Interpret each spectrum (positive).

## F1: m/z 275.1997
81.0706	18	C6H9+
91.0548	21	C7H7+
93.0704	12	C7H9+
105.0703	34	C8H9+
119.0858	26	C9H11+
133.1012	24	C10H13+
145.1011	14	C11H13+
147.1169	18	C11H15+
219.1742	58	C15H23O+ (loss of C3H4O)
275.2004	100	C18H27O2+ precursor
What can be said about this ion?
Ion formula C18H27O2+; adduct and structure open. Class: Fatty Acyls. Confidence 1.00. Observed at 267 s.

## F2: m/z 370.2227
83.0863	12	C6H11+
93.0705	30	C7H9+
105.0704	13	C8H9+
107.0860	24	C8H11+
137.0598	29	C8H9O2+
147.1169	32	C11H15+
151.0755	16	C9H11O2+
175.1118	19	C12H15O+
193.1225	100	C12H17O2+
319.1905	22
Identity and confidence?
Likely formula C19H28O6 ([M+NH4]+, ion C19H32NO6+). Confidence 0.98. Observed at 270 s.

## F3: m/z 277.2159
67.0552	27	C5H7+
79.0551	65	C6H7+
81.0707	29	C6H9+
93.0706	100	C7H9+
95.0862	29	C7H11+
107.0861	58	C8H11+
121.1016	56	C9H13+
135.1171	61	C10H15+
149.1326	22	C11H17+
277.2165	73	C18H29O2+ precursor
What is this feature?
Ion formula C18H29O2+; adduct and structure open. Confidence 1.00. Observed at 261 s.

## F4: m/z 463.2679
57.0708	31	C4H9+
83.0497	35	C5H7O+
275.1278	23	C16H19O4+
307.1527	22
359.1850	20	C21H27O5+
377.1958	61	C21H29O6+ (loss of C5H10O)
383.2578	20	C25H35O3+ (loss of CH4O4)
395.2051	100	C21H31O7+ (loss of C5H8)
427.2474	19	C26H35O5+ (loss of 2 H2O)
445.2552	22
Identity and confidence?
Likely formula C26H38O7 ([M+H]+, ion C26H39O7+). Confidence 0.91. Observed at 274 s.

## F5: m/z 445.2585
57.0708	21	C4H9+
67.0552	3	C5H7+
85.0656	4	C5H9O+
107.0859	10	C8H11+
147.1162	5
229.1583	5	C16H21O+
257.1523	4
343.1913	6	C21H27O4+
427.2484	10	C26H35O5+ (loss of H2O)
445.2584	100	C26H37O6+ precursor
Annotation?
Ion formula probably C26H37O6+. Confidence 0.83. Observed at 277 s.

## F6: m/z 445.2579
57.0710	40	C4H9+
69.0709	22	C5H9+
149.1331	21	C11H17+
275.1287	24	C16H19O4+
343.1914	34	C21H27O4+
359.1860	12	C21H27O5+ (loss of C5H10O)
377.1951	15	C21H29O6+ (loss of C5H8)
383.2591	18	C25H35O3+ (loss of CH2O3)
427.2490	67	C26H35O5+ (loss of H2O)
445.2593	100	C26H37O6+ precursor
Annotation?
Ion formula probably C26H37O6+. Confidence 0.83. Observed at 261 s.

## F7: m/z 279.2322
67.0551	89	C5H7+
69.0706	10	C5H9+
81.0706	100	C6H9+
93.0703	10	C7H9+
95.0862	90	C7H11+
107.0860	9	C8H11+
109.1016	48	C8H13+
123.1172	28	C9H15+
137.1328	15	C10H17+
279.2321	38	C18H31O2+ precursor
What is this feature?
Ion formula C18H31O2+; adduct and structure open. Class: Fatty Acyls. Confidence 1.00. Observed at 276 s.

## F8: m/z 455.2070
107.0859	14	C8H11+
109.1014	13	C8H13+
135.0805	15	C9H11O+
231.0654	100	C13H11O4+
249.0763	64	C13H13O5+
285.1136	19	C17H17O4+
303.1230	26	C17H19O5+
365.1388	37	C22H21O5+ (loss of C4H10O2)
383.1487	14	C22H23O6+ (loss of C4H8O)
437.1968	57	C26H29O6+ (loss of H2O)
Identity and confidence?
Ion formula probably C26H31O7+. Confidence 0.87. Observed at 275 s.

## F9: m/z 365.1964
57.0708	6	C4H9+
201.1273	7	C14H17O+
215.1062	5	C14H15O2+
229.1225	12	C15H17O2+
257.1169	38
275.1276	100	C16H19O4+ (loss of C4H10O2)
281.1385	10	C15H21O5+ (loss of C5H8O)
293.1382	7	C16H21O5+ (loss of C4H8O)
329.1749	11	C20H25O4+ (loss of 2 H2O)
347.1850	34	C20H27O5+ (loss of H2O)
Annotation?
Likely formula C20H28O6 ([M+H]+, ion C20H29O6+). Confidence 0.92. Observed at 263 s.

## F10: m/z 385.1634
161.0591	12
179.0333	100	C9H7O4+
195.0282	69	C9H7O5+
197.0441	51	C9H9O5+
233.0804	35	C13H13O4+
251.0903	99
313.1051	52
317.1011	15	C17H17O6+ (loss of C5H8)
329.1018	15	C18H17O6+ (loss of C4H8)
385.1626	40	C22H25O6+ precursor
What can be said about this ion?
Ion formula C22H25O6+; adduct and structure open. Confidence 0.99. Observed at 268 s.

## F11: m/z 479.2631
57.0709	80	C4H9+
69.0708	39	C5H9+
71.0499	21	C4H7O+
85.0655	20	C5H9O+
359.1867	43	C21H27O5+
377.1962	39	C21H29O6+
443.2444	29	C26H35O6+ (loss of 2 H2O)
445.2605	23
461.2537	96	C26H37O7+ (loss of H2O)
479.2635	100	C26H39O8+ precursor
Annotation?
Ion formula C26H39O8+; adduct and structure open. Confidence 0.97. Observed at 262 s.

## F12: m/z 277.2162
67.0551	25	C5H7+
79.0550	58	C6H7+
81.0706	36	C6H9+
93.0704	100	C7H9+
95.0862	33	C7H11+
107.0859	53	C8H11+
121.1014	59	C9H13+
135.1169	68	C10H15+
149.1326	24	C11H17+
277.2162	87	C18H29O2+ precursor
Identity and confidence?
C18H30O3, seen as [M+H-H2O]+: FA 18:3;O. Only the carbons, unsaturation and extra oxygens of the chain are known. Compound class: fatty acid. Observed at 263 s.

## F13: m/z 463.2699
57.0710	31	C4H9+
69.0708	25	C5H9+
83.0501	33	C5H7O+
359.1853	28	C21H27O5+
361.2005	25	C21H29O5+
377.1967	63	C21H29O6+ (loss of C5H10O)
383.2592	21	C25H35O3+ (loss of CH4O4)
395.2070	100	C21H31O7+ (loss of C5H8)
445.2592	33	C26H37O6+ (loss of H2O)
463.2717	65	C26H39O7+ precursor
Which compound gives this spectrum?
Likely formula C26H38O7 ([M+H]+, ion C26H39O7+). Confidence 0.91. Observed at 262 s.

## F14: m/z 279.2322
67.0552	90	C5H7+
81.0707	100	C6H9+
93.0706	11	C7H9+
95.0862	94	C7H11+
109.1017	36	C8H13+
121.1015	9	C9H13+
123.1173	20	C9H15+
137.1328	17	C10H17+
173.1332	10
279.2320	48	C18H31O2+ precursor
Best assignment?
Ion formula C18H31O2+; adduct and structure open. Class: Fatty Acyls. Confidence 1.00. Observed at 281 s.

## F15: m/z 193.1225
69.0708	31	C5H9+
83.0863	30	C6H11+
91.0550	34	C7H7+
93.0705	90	C7H9+
105.0704	69	C8H9+ (loss of C4H8O2)
107.0858	68	C8H11+ (loss of C4H6O2)
121.1016	30	C9H13+ (loss of C3H4O2)
147.1168	100	C11H15+ (loss of CH2O2)
175.1118	50	C12H15O+ (loss of H2O)
193.1229	32	C12H17O2+ precursor
Identity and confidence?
Ion formula C12H17O2+; adduct and structure open. Confidence 0.92. Observed at 271 s.

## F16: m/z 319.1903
57.0709	74	C4H9+
83.0863	34	C6H11+
93.0706	59	C7H9+
105.0705	28	C8H9+
107.0863	44	C8H11+
121.1011	25	C9H13+
137.0601	47	C8H9O2+
147.1172	61	C11H15+
175.1118	45	C12H15O+
193.1225	100	C12H17O2+
Identity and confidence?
Ion formula C19H27O4+; adduct and structure open. Confidence 0.99. Observed at 254 s.

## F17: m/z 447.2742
57.0708	19	C4H9+
69.0707	38	C5H9+
83.0499	27	C5H7O+
113.0600	20	C6H9O2+
287.1277	52	C17H19O4+
305.1385	30	C17H21O5+
323.1488	45	C17H23O6+
361.2008	33	C21H29O5+ (loss of C5H10O)
379.2115	100	C21H31O6+ (loss of C5H8)
447.2755	25	C26H39O6+ precursor
Which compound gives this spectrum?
Likely formula C26H38O6 ([M+H]+, ion C26H39O6+). Confidence 0.85. Observed at 282 s.

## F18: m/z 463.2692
57.0708	23	C4H9+
83.0498	21	C5H7O+
289.1430	14	C17H21O4+
331.1907	14	C20H27O4+
359.1843	22	C21H27O5+
377.1959	36	C21H29O6+ (loss of C5H10O)
395.2059	100	C21H31O7+ (loss of C5H8)
427.2483	16	C26H35O5+ (loss of 2 H2O)
445.2618	12	C26H37O6+ (loss of H2O)
463.2711	14	C26H39O7+ precursor
What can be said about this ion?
Likely formula C26H38O7 ([M+H]+, ion C26H39O7+). Confidence 0.91. Observed at 264 s.

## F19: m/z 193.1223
69.0707	29	C5H9+
83.0862	31	C6H11+
91.0548	27	C7H7+
93.0704	76	C7H9+
105.0702	69	C8H9+ (loss of C4H8O2)
107.0858	60	C8H11+ (loss of C4H6O2)
119.0857	38	C9H11+ (loss of C3H6O2)
137.0596	27	C8H9O2+ (loss of C4H8)
147.1167	100	C11H15+ (loss of CH2O2)
175.1115	39	C12H15O+ (loss of H2O)
Best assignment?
Ion formula C12H17O2+; adduct and structure open. Confidence 0.92. Observed at 255 s.

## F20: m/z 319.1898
57.0707	100	C4H9+
85.0653	14	C5H9O+
105.0700	6	C8H9+
127.0753	17	C7H11O2+
147.1164	10	C11H15+
175.1114	8	C12H15O+
189.1270	11	C13H17O+
319.1885	18	C19H27O4+ precursor
Best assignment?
Likely formula C19H26O4 ([M+H]+, ion C19H27O4+). Confidence 0.72. Observed at 275 s.

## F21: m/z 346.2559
55.0547	63	C4H7+
67.0545	79	C5H7+
81.0699	28	C6H9+
83.0492	32	C5H7O+
83.0856	100	C6H11+
93.0696	33	C7H9+
95.0488	28	C6H7O+
109.1007	79	C8H13+
139.1108	79
173.1159	57
What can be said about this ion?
Likely formula C18H32O5 ([M+NH4]+, ion C18H36NO5+). Confidence 0.98. Observed at 257 s.

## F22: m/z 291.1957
57.0708	100	C4H9+
81.0707	5	C6H9+
85.0653	12	C5H9O+
105.0699	5	C8H9+
189.1276	7	C13H17O+
191.1069	12	C12H15O2+
207.1380	12	C13H19O2+ (loss of C5H8O)
255.1746	5	C18H23O+ (loss of 2 H2O)
273.1839	13
291.1953	32	C18H27O3+ precursor
Which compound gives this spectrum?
Ion formula C18H27O3+; adduct and structure open. Confidence 0.99. Observed at 281 s.

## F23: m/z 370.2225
57.0709	23	C4H9+
83.0863	11	C6H11+
93.0705	30	C7H9+
107.0860	21	C8H11+
137.0598	28	C8H9O2+
147.1171	26	C11H15+
151.0754	13	C9H11O2+
175.1119	17	C12H15O+
193.1225	100	C12H17O2+
319.1898	21
Best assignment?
Likely formula C19H28O6 ([M+NH4]+, ion C19H32NO6+). Confidence 0.98. Observed at 263 s.

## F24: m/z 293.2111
55.0551	27	C4H7+
67.0550	34	C5H7+
79.0549	60	C6H7+
81.0705	37	C6H9+
93.0704	44	C7H9+
105.0703	27	C8H9+
107.0858	60	C8H11+
119.0855	25	C9H11+
149.0961	67	C10H13O+
275.2001	100	C18H27O2+ (loss of H2O)
Identity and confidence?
Ion formula C18H29O3+; adduct and structure open. Class: Fatty Acyls. Confidence 1.00. Observed at 272 s.

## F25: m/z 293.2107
79.0550	31	C6H7+
81.0707	74	C6H9+
91.0550	34	C7H7+
95.0862	36	C7H11+
105.0704	42	C8H9+
109.0654	34	C7H9O+
133.1014	34	C10H13+
219.1743	45	C15H23O+ (loss of C3H6O2)
275.2007	100	C18H27O2+ (loss of H2O)
293.2109	40	C18H29O3+ precursor
Best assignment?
Ion formula C18H29O3+; adduct and structure open. Confidence 1.00. Observed at 269 s.

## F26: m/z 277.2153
67.0548	28	C5H7+
79.0547	62	C6H7+
81.0703	30	C6H9+
93.0702	100	C7H9+
95.0857	22	C7H11+
107.0856	53	C8H11+
121.1010	54	C9H13+
135.1164	60	C10H15+
149.1323	29	C11H17+
277.2152	74	C18H29O2+ precursor
What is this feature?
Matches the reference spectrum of FA 18:3;O: C18H30O3, ion [M+H-H2O]+. Compound class: fatty acid. Observed at 267 s.

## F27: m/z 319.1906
57.0709	100	C4H9+
93.0705	53	C7H9+
105.0704	34	C8H9+
107.0861	42	C8H11+
127.0755	37	C7H11O2+
137.0599	54	C8H9O2+
147.1168	52	C11H15+
175.1119	33	C12H15O+
193.1224	83	C12H17O2+
319.1911	35	C19H27O4+ precursor
Identity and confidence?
Ion formula C19H27O4+; adduct and structure open. Confidence 0.99. Observed at 271 s.

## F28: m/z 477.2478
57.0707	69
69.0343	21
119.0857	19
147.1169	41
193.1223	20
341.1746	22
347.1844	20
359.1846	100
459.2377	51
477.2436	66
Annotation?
Unknown. Observed at 260 s.

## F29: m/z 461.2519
57.0708	66	C4H9+
69.0344	28	C4H5O+
69.0707	32	C5H9+
83.0499	41	C5H7O+
95.0500	22	C6H7O+
375.1793	33	C21H27O6+ (loss of C5H10O)
381.2417	47	C25H33O3+ (loss of CH4O4)
425.2312	72	C26H33O5+ (loss of 2 H2O)
443.2422	59	C26H35O6+ (loss of H2O)
461.2517	100	C26H37O7+ precursor
Which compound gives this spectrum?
Ion formula C26H37O7+; adduct and structure open. Confidence 0.99. Observed at 267 s.

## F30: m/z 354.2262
83.0860	13	C6H11+
93.0703	28	C7H9+
105.0702	22	C8H9+
107.0858	24	C8H11+
119.0855	10	C9H11+
137.0596	25	C8H9O2+
147.1166	66	C11H15+
151.0751	13	C9H11O2+
175.1115	19	C12H15O+
193.1221	100	C12H17O2+
Which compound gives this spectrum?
Likely formula C19H28O5 ([M+NH4]+, ion C19H32NO5+). Confidence 0.99. Observed at 260 s.

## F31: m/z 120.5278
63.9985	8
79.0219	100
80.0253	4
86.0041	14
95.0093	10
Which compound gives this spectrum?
No annotation. Observed at 265 s.

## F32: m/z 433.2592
69.0708	62	C5H9+
257.1168	36	C16H17O3+
273.1120	46	C16H17O4+
289.1435	44	C17H21O4+
309.1336	44	C16H21O6+
329.1746	43	C20H25O4+
347.1853	100	C20H27O5+ (loss of C5H10O)
365.1958	77	C20H29O6+ (loss of C5H8)
415.2486	37	C25H35O5+ (loss of H2O)
433.2588	45	C25H37O6+ precursor
Identity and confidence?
Ion formula C25H37O6+; adduct and structure open. Confidence 0.99. Observed at 269 s.

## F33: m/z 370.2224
83.0860	12	C6H11+
93.0702	29	C7H9+
105.0699	13	C8H9+
107.0856	21	C8H11+
137.0593	33	C8H9O2+
147.1163	31	C11H15+
151.0750	15	C9H11O2+
175.1112	20	C12H15O+
193.1217	100	C12H17O2+
319.1894	21
What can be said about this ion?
Likely formula C19H28O6 ([M+NH4]+, ion C19H32NO6+). Confidence 0.98. Observed at 268 s.

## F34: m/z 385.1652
149.0231	5	C8H5O3+
179.0336	100	C9H7O4+
197.0440	37	C9H9O5+
233.0805	41	C13H13O4+
251.0910	28	C13H15O5+
313.1063	59	C18H17O5+ (loss of C4H8O)
367.1545	10	C22H23O5+ (loss of H2O)
385.1634	29	C22H25O6+ precursor
Best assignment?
Ion formula C22H25O6+; adduct and structure open. Confidence 0.99. Observed at 262 s.

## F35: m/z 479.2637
57.0708	29	C4H9+
69.0707	9	C5H9+
85.0654	8	C5H9O+
187.1115	7	C13H15O+
359.1864	9	C21H27O5+
373.2011	9	C22H29O5+
377.1959	9	C21H29O6+
443.2429	26	C26H35O6+ (loss of 2 H2O)
461.2532	100	C26H37O7+ (loss of H2O)
479.2597	21	C26H39O8+ precursor
What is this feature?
Ion formula C26H39O8+; adduct and structure open. Confidence 0.97. Observed at 265 s.

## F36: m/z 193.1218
83.0860	32	C6H11+
91.0546	37	C7H7+
93.0702	75	C7H9+
105.0700	55	C8H9+ (loss of C4H8O2)
107.0856	74	C8H11+ (loss of C4H6O2)
119.0855	32	C9H11+ (loss of C3H6O2)
121.1010	27	C9H13+ (loss of C3H4O2)
137.0593	27	C8H9O2+ (loss of C4H8)
147.1164	100	C11H15+ (loss of CH2O2)
175.1113	40	C12H15O+ (loss of H2O)
Identity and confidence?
Ion formula C12H17O2+; adduct and structure open. Confidence 0.92. Observed at 268 s.

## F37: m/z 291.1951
57.0707	71	C4H9+
69.0343	89	C4H5O+
81.0705	59	C6H9+
85.0651	29	C5H9O+
107.0856	37	C8H11+
109.0650	74	C7H9O+
127.0753	100	C7H11O2+
191.1063	39	C12H15O2+
273.1850	61	C18H25O2+ (loss of H2O)
291.1944	70	C18H27O3+ precursor
What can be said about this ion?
Ion formula C18H27O3+; adduct and structure open. Confidence 1.00. Observed at 261 s.

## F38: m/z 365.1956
121.0648	4	C8H9O+
201.1271	8	C14H17O+
215.0697	4
215.1061	5	C14H15O2+
229.1221	14	C15H17O2+
257.1167	40
275.1272	100	C16H19O4+ (loss of C4H10O2)
293.1374	6	C16H21O5+ (loss of C4H8O)
329.1743	8	C20H25O4+ (loss of 2 H2O)
347.1844	32	C20H27O5+ (loss of H2O)
What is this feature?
Likely formula C20H28O6 ([M+H]+, ion C20H29O6+). Confidence 0.92. Observed at 260 s.

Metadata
Source: Mallotus paniculatus
MS platform: Q Exactive
Preparation in this study: Leaves extracted with 100% ethyl acetate, C18 solid phase extraction, reverse phase C18 LC-MS on Q Exactive, positive electrospray ionization.
Study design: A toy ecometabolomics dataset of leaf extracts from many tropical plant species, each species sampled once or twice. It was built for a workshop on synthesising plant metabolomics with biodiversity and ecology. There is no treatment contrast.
Extract: ethyl acetate (100%)
Material: leaves
Method: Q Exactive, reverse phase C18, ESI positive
Dataset: sdiv ecometabolomics toydataset
Accession: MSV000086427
